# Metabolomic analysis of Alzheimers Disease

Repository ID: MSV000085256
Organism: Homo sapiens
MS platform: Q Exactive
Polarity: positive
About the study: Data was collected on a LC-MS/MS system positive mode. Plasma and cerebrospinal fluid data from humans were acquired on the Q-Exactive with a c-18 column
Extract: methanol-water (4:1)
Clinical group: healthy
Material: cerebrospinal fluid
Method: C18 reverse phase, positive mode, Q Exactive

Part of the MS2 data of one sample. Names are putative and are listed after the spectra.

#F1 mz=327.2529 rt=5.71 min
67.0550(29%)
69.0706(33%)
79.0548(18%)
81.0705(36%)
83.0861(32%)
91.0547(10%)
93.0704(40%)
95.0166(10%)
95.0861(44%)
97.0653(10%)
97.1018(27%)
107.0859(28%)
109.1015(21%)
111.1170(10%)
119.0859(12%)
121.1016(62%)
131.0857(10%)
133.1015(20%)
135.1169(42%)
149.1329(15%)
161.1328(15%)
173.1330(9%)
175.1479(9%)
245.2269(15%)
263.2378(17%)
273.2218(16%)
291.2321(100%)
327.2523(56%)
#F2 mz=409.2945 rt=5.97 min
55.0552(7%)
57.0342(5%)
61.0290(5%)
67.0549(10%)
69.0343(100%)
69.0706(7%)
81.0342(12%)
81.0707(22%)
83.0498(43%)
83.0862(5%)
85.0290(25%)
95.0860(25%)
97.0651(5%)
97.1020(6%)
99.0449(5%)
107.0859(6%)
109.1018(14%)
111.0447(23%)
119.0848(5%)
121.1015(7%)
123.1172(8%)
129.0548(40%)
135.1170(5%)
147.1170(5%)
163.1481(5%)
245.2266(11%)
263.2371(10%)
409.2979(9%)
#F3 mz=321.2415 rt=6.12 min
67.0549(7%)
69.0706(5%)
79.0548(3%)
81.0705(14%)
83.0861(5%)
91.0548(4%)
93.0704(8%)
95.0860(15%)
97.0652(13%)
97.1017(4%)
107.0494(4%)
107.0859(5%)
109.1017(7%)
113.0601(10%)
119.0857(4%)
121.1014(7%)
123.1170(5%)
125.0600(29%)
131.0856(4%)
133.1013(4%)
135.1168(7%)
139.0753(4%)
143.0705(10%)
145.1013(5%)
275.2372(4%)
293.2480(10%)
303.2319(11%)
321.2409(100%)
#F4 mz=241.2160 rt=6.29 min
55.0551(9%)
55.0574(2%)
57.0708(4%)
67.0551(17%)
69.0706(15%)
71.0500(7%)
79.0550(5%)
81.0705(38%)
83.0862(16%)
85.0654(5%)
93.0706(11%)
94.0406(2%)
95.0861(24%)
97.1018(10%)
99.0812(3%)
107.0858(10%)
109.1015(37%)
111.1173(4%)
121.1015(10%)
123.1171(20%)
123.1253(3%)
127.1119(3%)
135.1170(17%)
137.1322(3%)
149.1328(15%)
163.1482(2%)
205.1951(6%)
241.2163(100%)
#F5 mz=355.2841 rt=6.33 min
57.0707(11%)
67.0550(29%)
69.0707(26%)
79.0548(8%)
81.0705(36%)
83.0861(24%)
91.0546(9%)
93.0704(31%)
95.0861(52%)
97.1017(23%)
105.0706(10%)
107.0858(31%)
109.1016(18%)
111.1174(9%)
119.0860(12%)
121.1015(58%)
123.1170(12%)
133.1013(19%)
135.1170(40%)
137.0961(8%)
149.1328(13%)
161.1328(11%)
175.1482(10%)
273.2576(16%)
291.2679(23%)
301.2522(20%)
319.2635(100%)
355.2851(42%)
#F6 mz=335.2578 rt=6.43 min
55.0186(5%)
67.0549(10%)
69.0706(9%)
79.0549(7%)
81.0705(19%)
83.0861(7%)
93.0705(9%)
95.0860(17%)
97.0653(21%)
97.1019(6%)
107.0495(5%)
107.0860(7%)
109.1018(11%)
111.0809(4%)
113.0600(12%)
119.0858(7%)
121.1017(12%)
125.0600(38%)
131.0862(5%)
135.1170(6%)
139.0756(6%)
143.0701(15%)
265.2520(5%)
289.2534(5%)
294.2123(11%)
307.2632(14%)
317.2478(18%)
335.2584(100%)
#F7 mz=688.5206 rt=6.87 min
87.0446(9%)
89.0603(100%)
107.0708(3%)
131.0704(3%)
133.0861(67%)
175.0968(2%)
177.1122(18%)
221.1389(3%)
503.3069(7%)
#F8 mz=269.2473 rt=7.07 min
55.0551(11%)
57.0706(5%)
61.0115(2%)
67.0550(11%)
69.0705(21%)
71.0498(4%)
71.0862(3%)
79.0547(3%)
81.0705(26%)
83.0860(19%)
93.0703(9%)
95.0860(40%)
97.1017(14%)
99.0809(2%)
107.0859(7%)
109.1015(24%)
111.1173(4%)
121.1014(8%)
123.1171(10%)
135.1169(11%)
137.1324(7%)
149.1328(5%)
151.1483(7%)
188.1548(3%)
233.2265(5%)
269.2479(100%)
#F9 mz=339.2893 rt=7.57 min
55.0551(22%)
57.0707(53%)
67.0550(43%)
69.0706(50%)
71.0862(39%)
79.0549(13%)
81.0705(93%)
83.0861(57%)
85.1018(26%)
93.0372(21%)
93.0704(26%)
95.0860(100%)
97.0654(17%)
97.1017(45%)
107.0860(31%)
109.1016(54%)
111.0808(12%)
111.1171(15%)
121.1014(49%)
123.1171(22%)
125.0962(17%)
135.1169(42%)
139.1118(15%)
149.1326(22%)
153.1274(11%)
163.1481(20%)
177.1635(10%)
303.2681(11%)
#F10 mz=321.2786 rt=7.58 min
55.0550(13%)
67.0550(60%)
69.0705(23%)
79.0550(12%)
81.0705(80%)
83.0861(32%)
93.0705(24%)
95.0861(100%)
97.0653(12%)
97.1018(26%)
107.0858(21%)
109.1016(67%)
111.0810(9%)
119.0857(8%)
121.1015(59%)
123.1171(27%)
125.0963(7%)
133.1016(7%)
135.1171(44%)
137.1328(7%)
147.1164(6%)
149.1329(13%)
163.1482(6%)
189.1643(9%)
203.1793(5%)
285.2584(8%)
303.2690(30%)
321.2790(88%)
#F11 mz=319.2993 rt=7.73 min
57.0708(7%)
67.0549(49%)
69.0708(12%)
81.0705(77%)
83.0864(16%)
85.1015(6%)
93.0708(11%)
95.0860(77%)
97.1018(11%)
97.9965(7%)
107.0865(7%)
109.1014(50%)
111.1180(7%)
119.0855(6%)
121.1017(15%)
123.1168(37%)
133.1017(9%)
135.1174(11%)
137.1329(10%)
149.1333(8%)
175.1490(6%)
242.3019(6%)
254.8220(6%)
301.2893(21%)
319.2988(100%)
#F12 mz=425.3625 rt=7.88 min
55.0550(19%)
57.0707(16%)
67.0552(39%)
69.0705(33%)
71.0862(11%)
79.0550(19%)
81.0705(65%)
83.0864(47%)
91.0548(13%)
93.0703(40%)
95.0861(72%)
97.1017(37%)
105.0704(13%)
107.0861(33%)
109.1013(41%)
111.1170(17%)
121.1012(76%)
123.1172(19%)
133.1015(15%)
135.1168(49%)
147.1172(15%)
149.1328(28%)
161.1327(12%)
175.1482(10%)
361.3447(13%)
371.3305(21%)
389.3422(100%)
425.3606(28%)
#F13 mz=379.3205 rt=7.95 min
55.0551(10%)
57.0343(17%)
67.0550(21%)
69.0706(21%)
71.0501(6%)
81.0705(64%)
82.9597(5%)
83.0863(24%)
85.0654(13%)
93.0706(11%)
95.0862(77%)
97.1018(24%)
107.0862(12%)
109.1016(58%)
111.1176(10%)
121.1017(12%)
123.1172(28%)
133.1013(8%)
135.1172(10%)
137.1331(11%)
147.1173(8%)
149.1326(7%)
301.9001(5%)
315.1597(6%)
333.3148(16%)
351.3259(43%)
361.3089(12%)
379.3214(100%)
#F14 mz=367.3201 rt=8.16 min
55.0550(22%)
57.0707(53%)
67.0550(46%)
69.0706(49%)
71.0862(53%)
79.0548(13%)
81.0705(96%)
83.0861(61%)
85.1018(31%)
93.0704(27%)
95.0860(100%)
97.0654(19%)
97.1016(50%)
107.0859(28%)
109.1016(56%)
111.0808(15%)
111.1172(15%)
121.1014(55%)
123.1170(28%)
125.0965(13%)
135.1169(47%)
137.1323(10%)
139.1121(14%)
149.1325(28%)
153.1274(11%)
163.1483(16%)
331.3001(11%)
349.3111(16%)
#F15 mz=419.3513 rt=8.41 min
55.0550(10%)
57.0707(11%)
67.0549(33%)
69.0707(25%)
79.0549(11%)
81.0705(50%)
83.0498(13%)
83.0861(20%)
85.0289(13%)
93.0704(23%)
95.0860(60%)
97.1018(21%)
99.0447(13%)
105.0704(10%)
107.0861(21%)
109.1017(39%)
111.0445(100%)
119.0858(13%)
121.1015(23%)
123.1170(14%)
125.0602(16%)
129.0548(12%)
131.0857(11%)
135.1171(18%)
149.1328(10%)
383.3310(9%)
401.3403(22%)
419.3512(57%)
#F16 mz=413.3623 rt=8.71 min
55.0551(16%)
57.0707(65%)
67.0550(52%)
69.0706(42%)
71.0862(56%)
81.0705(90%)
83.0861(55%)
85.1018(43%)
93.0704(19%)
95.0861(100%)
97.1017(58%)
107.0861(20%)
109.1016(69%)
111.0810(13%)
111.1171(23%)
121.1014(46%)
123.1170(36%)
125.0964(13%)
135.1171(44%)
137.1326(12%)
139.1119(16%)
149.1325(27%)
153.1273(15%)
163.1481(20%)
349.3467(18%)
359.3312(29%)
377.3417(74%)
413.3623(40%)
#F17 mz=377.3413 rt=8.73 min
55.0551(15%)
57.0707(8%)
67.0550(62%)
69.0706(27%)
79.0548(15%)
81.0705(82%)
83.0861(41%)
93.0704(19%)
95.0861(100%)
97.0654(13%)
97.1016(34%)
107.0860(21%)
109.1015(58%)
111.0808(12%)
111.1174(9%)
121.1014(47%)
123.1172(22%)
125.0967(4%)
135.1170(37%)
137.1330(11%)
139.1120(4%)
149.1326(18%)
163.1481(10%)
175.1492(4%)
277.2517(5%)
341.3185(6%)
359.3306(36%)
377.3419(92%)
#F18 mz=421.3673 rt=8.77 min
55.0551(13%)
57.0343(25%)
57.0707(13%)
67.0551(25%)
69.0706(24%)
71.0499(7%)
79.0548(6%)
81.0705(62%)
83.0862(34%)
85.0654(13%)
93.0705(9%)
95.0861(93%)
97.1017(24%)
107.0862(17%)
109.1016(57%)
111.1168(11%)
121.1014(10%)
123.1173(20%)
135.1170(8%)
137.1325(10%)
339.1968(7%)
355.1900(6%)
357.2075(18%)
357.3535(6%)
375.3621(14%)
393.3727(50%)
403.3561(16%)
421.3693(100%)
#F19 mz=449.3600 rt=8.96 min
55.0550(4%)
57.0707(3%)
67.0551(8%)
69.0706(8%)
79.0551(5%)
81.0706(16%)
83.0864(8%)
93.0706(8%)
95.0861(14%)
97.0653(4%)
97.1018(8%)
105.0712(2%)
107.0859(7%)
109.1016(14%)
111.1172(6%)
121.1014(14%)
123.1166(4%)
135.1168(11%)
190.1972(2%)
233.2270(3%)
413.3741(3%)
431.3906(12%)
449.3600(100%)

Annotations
F1 (327.2529): Tentative: Neodihydroprotolichesterinic acid (C19H34O4, [M+H]+), CC1C(=O)OC(CCCCCCCCCC(C)(C)C)C1C(=O)O, or a close isomer. The spectrum does not separate it from Nephromopsic acid (CCCCCCCCCCCCCC1OC(=O)C(C)C1C(=O)O).
Peaks: 67.0550 C5H7+; 69.0706 C5H9+; 79.0548 C6H7+; 81.0705 C6H9+; 83.0861 C6H11+; 91.0547 C7H7+; 93.0704 C7H9+; 95.0861 C7H11+; 97.1018 C7H13+; 107.0859 C8H11+; 109.1015 C8H13+; 111.1170 C8H15+; 119.0859 C9H11+; 133.1015 C10H13+; 135.1169 C10H15+; 161.1328 C12H17+; 175.1479 C13H19+; 245.2269 C18H29+ (CH6O4 lost); 263.2378 C18H31O+ (CH2O2 + H2O lost); 273.2218 C19H29O+ (3 H2O lost); 291.2321 C19H31O2+ (2 H2O lost); 327.2523 C19H35O4+ precursor
F2 (409.2945): Ion formula probably C24H41O5+. This ion alone may not settle the call.
Peaks: 55.0552 C4H7+; 57.0342 C3H5O+; 61.0290 C2H5O2+; 67.0549 C5H7+; 69.0343 C4H5O+; 69.0706 C5H9+; 81.0342 C5H5O+; 81.0707 C6H9+; 83.0498 C5H7O+; 83.0862 C6H11+; 85.0290 C4H5O2+; 95.0860 C7H11+; 97.0651 C6H9O+; 97.1020 C7H13+; 99.0449 C5H7O2+; 107.0859 C8H11+; 109.1018 C8H13+; 111.0447 C6H7O2+; 123.1172 C9H15+; 129.0548 C6H9O3+; 135.1170 C10H15+; 147.1170 C11H15+; 163.1481 C12H19+; 245.2266 C18H29+; 263.2371 C18H31O+; 409.2979 C24H41O5+ precursor
F3 (321.2415): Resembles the [M+H-H2O]+ spectrum of FA 18:2 (m/z 263.2369); the precursor differs by +C2H2O2. 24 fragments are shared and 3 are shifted. That gives C20H33O3+. The formula is firmer than the structure.
Peaks: 67.0549 C5H7+; 69.0706 C5H9+; 79.0548 C6H7+; 81.0705 C6H9+; 83.0861 C6H11+; 91.0548 C7H7+; 93.0704 C7H9+; 95.0860 C7H11+; 97.0652 C6H9O+; 97.1017 C7H13+; 107.0859 C8H11+; 109.1017 C8H13+; 113.0601 C6H9O2+; 119.0857 C9H11+; 123.1170 C9H15+; 125.0600 C7H9O2+; 133.1013 C10H13+; 135.1168 C10H15+; 139.0753 C8H11O2+; 143.0705 C7H11O3+; 321.2409 C20H33O3+ precursor
F4 (241.2160): The ion is C15H29O2+.
Peaks: 55.0551 C4H7+; 57.0708 C4H9+; 67.0551 C5H7+; 69.0706 C5H9+; 71.0500 C4H7O+; 79.0550 C6H7+; 81.0705 C6H9+; 83.0862 C6H11+; 85.0654 C5H9O+; 93.0706 C7H9+; 95.0861 C7H11+; 97.1018 C7H13+; 99.0812 C6H11O+; 107.0858 C8H11+; 109.1015 C8H13+; 111.1173 C8H15+; 123.1171 C9H15+; 127.1119 C8H15O+; 137.1322 C10H17+; 163.1482 C12H19+ (C3H10O2 lost); 205.1951 C15H25+ (2 H2O lost); 241.2163 C15H29O2+ precursor
F5 (355.2841): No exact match. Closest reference: Nephromopsic acid, CCCCCCCCCCCCCC1OC(=O)C(C)C1C(=O)O ([M+H]+ 327.2530), shifted by +28.0313 (+C2H4). 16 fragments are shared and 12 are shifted. That gives C21H38O4 ([M+H]+). The scaffold is a hypothesis.
Peaks: 57.0707 C4H9+; 67.0550 C5H7+; 69.0707 C5H9+; 79.0548 C6H7+; 81.0705 C6H9+; 83.0861 C6H11+; 91.0546 C7H7+; 93.0704 C7H9+; 95.0861 C7H11+; 97.1017 C7H13+; 105.0706 C8H9+; 107.0858 C8H11+; 109.1016 C8H13+; 111.1174 C8H15+; 119.0860 C9H11+; 123.1170 C9H15+; 133.1013 C10H13+; 135.1170 C10H15+; 137.0961 C9H13O+; 149.1328 C11H17+; 161.1328 C12H17+; 175.1482 C13H19+; 319.2635 C21H35O2+ (2 H2O lost); 355.2851 C21H39O4+ precursor
F6 (335.2578): The ion is C21H35O3+.
Peaks: 55.0186 C3H3O+; 67.0549 C5H7+; 69.0706 C5H9+; 79.0549 C6H7+; 81.0705 C6H9+; 83.0861 C6H11+; 93.0705 C7H9+; 95.0860 C7H11+; 97.0653 C6H9O+; 97.1019 C7H13+; 107.0495 C7H7O+; 107.0860 C8H11+; 109.1018 C8H13+; 111.0809 C7H11O+; 113.0600 C6H9O2+; 119.0858 C9H11+; 125.0600 C7H9O2+; 131.0862 C10H11+; 135.1170 C10H15+; 139.0756 C8H11O2+; 143.0701 C7H11O3+; 289.2534 C20H33O+ (CH2O2 lost); 317.2478 C21H33O2+ (H2O lost); 335.2584 C21H35O3+ precursor
F7 (688.5206): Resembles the [M+NH4]+ spectrum of Polidocanol (CCCCCCCCCCCCOCCOCCOCCOCCOCCOCCOCCOCCOCCO, m/z 600.4681); the precursor differs by +C4H8O2. 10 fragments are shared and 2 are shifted. So [M+NH4]+ of C34H70O12. The scaffold is a hypothesis.
Peaks: 87.0446 C4H7O2+; 89.0603 C4H9O2+; 107.0708 C4H11O3+; 131.0704 C6H11O3+; 133.0861 C6H13O3+; 175.0968 C8H15O4+; 177.1122 C8H17O4+; 221.1389 C10H21O5+; 503.3069 C22H47O12+
F8 (269.2473): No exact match. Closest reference: 9,10-Dihydroxystearic acid, CCCCCCCCC(O)C(O)CCCCCCCC(=O)O ([M+H-2H2O]+ 281.2475), shifted by -12.0000 (-C). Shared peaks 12, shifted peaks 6. That gives C17H33O2+. Treat the relationship as a lead only.
Peaks: 55.0551 C4H7+; 57.0706 C4H9+; 67.0550 C5H7+; 69.0705 C5H9+; 71.0862 C5H11+; 79.0547 C6H7+; 81.0705 C6H9+; 83.0860 C6H11+; 93.0703 C7H9+; 95.0860 C7H11+; 97.1017 C7H13+; 107.0859 C8H11+; 109.1015 C8H13+; 111.1173 C8H15+; 123.1171 C9H15+; 135.1169 C10H15+; 151.1483 C11H19+; 233.2265 C17H29+ (2 H2O lost); 269.2479 C17H33O2+ precursor
F9 (339.2893): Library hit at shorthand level: MG 18:1 | C21H40O4 | [M+H-H2O]+. Alternative with the same formula: FA 21:1;O2.
Peaks: 55.0551 C4H7+; 57.0707 C4H9+; 67.0550 C5H7+; 69.0706 C5H9+; 71.0862 C5H11+; 79.0549 C6H7+; 81.0705 C6H9+; 83.0861 C6H11+; 85.1018 C6H13+; 93.0704 C7H9+; 95.0860 C7H11+; 97.0654 C6H9O+; 97.1017 C7H13+; 107.0860 C8H11+; 109.1016 C8H13+; 111.0808 C7H11O+; 111.1171 C8H15+; 123.1171 C9H15+; 125.0962 C8H13O+; 135.1169 C10H15+; 139.1118 C9H15O+; 149.1326 C11H17+; 153.1274 C10H17O+; 163.1481 C12H19+; 177.1635 C13H21+
F10 (321.2786): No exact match. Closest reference: FA 18:1 ([M+H-H2O]+ 265.2526), shifted by +56.0262 (+C3H4O). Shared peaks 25, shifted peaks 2. Ion formula C21H37O2+. The link is tentative.
Peaks: 55.0550 C4H7+; 67.0550 C5H7+; 69.0705 C5H9+; 79.0550 C6H7+; 81.0705 C6H9+; 83.0861 C6H11+; 93.0705 C7H9+; 95.0861 C7H11+; 97.0653 C6H9O+; 97.1018 C7H13+; 107.0858 C8H11+; 109.1016 C8H13+; 111.0810 C7H11O+; 123.1171 C9H15+; 125.0963 C8H13O+; 135.1171 C10H15+; 137.1328 C10H17+; 149.1329 C11H17+; 163.1482 C12H19+; 303.2690 C21H35O+ (H2O lost); 321.2790 C21H37O2+ precursor
F11 (319.2993): Unknown.
F12 (425.3625): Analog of MG 24:1; mass difference -16.0313, -CH4. (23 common, 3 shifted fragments) Ion C26H49O4+, neutral C26H48O4. Treat the relationship as a lead only.
Peaks: 55.0550 C4H7+; 57.0707 C4H9+; 67.0552 C5H7+; 69.0705 C5H9+; 71.0862 C5H11+; 79.0550 C6H7+; 81.0705 C6H9+; 83.0864 C6H11+; 91.0548 C7H7+; 93.0703 C7H9+; 95.0861 C7H11+; 97.1017 C7H13+; 105.0704 C8H9+; 107.0861 C8H11+; 109.1013 C8H13+; 111.1170 C8H15+; 123.1172 C9H15+; 133.1015 C10H13+; 135.1168 C10H15+; 147.1172 C11H15+; 149.1328 C11H17+; 161.1327 C12H17+; 175.1482 C13H19+; 425.3606 C26H49O4+ precursor
F13 (379.3205): The ion is C24H43O3+. Confidence 0.93.
Peaks: 55.0551 C4H7+; 57.0343 C3H5O+; 67.0550 C5H7+; 69.0706 C5H9+; 71.0501 C4H7O+; 81.0705 C6H9+; 83.0863 C6H11+; 85.0654 C5H9O+; 93.0706 C7H9+; 95.0862 C7H11+; 97.1018 C7H13+; 107.0862 C8H11+; 109.1016 C8H13+; 111.1176 C8H15+; 123.1172 C9H15+; 133.1013 C10H13+; 135.1172 C10H15+; 137.1331 C10H17+; 147.1173 C11H15+; 149.1326 C11H17+; 379.3214 C24H43O3+ precursor
F14 (367.3201): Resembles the [M+H]+ spectrum of FA 22:1 (m/z 339.3258); the precursor differs by +CO. 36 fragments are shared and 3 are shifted. Ion C23H43O3+, neutral C23H42O3.
Peaks: 55.0550 C4H7+; 57.0707 C4H9+; 67.0550 C5H7+; 69.0706 C5H9+; 71.0862 C5H11+; 79.0548 C6H7+; 81.0705 C6H9+; 83.0861 C6H11+; 85.1018 C6H13+; 93.0704 C7H9+; 95.0860 C7H11+; 97.0654 C6H9O+; 97.1016 C7H13+; 107.0859 C8H11+; 109.1016 C8H13+; 111.0808 C7H11O+; 111.1172 C8H15+; 123.1170 C9H15+; 125.0965 C8H13O+; 135.1169 C10H15+; 137.1323 C10H17+; 139.1121 C9H15O+; 149.1325 C11H17+; 153.1274 C10H17O+; 163.1483 C12H19+; 331.3001 C23H39O+ (2 H2O lost); 349.3111 C23H41O2+ (H2O lost)
F15 (419.3513): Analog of Cholestan-3-One (CC(C)CCCC(C)C1CCC2C3CCC4CC(=O)CCC4(C)C3CCC12C); mass difference +31.9898, +O2. (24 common, 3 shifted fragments) Formula C27H46O3, [M+H]+. The formula is firmer than the structure.
Peaks: 55.0550 C4H7+; 57.0707 C4H9+; 67.0549 C5H7+; 69.0707 C5H9+; 79.0549 C6H7+; 81.0705 C6H9+; 83.0861 C6H11+; 85.0289 C4H5O2+; 93.0704 C7H9+; 95.0860 C7H11+; 97.1018 C7H13+; 99.0447 C5H7O2+; 105.0704 C8H9+; 107.0861 C8H11+; 109.1017 C8H13+; 111.0445 C6H7O2+; 119.0858 C9H11+; 123.1170 C9H15+; 125.0602 C7H9O2+; 129.0548 C6H9O3+; 131.0857 C10H11+; 135.1171 C10H15+; 149.1328 C11H17+; 419.3512 C27H47O3+ precursor
F16 (413.3623): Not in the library, but it fragments like MG 18:1 offset by +56.0626 = +C4H8. 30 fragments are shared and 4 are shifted. Ion C25H49O4+, neutral C25H48O4. Probably C4H8 more (longer chain); the site is not known. Treat the relationship as a lead only.
Peaks: 55.0551 C4H7+; 57.0707 C4H9+; 67.0550 C5H7+; 69.0706 C5H9+; 71.0862 C5H11+; 81.0705 C6H9+; 83.0861 C6H11+; 85.1018 C6H13+; 93.0704 C7H9+; 95.0861 C7H11+; 97.1017 C7H13+; 107.0861 C8H11+; 109.1016 C8H13+; 111.0810 C7H11O+; 111.1171 C8H15+; 123.1170 C9H15+; 125.0964 C8H13O+; 135.1171 C10H15+; 137.1326 C10H17+; 139.1119 C9H15O+; 149.1325 C11H17+; 153.1273 C10H17O+; 163.1481 C12H19+; 413.3623 C25H49O4+ precursor
F17 (377.3413): The ion is C25H45O2+. Likely class: Fatty Acyls. Confidence 1.00. Possibly an in-source product of F16.
Peaks: 55.0551 C4H7+; 57.0707 C4H9+; 67.0550 C5H7+; 69.0706 C5H9+; 79.0548 C6H7+; 81.0705 C6H9+; 83.0861 C6H11+; 93.0704 C7H9+; 95.0861 C7H11+; 97.0654 C6H9O+; 97.1016 C7H13+; 107.0860 C8H11+; 109.1015 C8H13+; 111.0808 C7H11O+; 111.1174 C8H15+; 123.1172 C9H15+; 135.1170 C10H15+; 137.1330 C10H17+; 139.1120 C9H15O+; 149.1326 C11H17+; 163.1481 C12H19+; 377.3419 C25H45O2+ precursor
F18 (421.3673): The ion is C27H49O3+.
Peaks: 55.0551 C4H7+; 57.0343 C3H5O+; 57.0707 C4H9+; 67.0551 C5H7+; 69.0706 C5H9+; 71.0499 C4H7O+; 79.0548 C6H7+; 81.0705 C6H9+; 83.0862 C6H11+; 85.0654 C5H9O+; 93.0705 C7H9+; 95.0861 C7H11+; 97.1017 C7H13+; 107.0862 C8H11+; 109.1016 C8H13+; 111.1168 C8H15+; 123.1173 C9H15+; 135.1170 C10H15+; 137.1325 C10H17+; 357.3535 C26H45+ (CH2O2 + H2O lost); 421.3693 C27H49O3+ precursor
F19 (449.3600): Ion C26H50NaO4+, likely [M+Na]+ of C26H50O4; structure open.
Peaks: 55.0550 C4H7+; 57.0707 C4H9+; 67.0551 C5H7+; 69.0706 C5H9+; 79.0551 C6H7+; 81.0706 C6H9+; 83.0864 C6H11+; 93.0706 C7H9+; 95.0861 C7H11+; 97.0653 C6H9O+; 97.1018 C7H13+; 105.0712 C8H9+; 107.0859 C8H11+; 109.1016 C8H13+; 111.1172 C8H15+; 123.1166 C9H15+; 135.1168 C10H15+; 233.2270 C17H29+; 449.3600 C26H50NaO4+ precursor
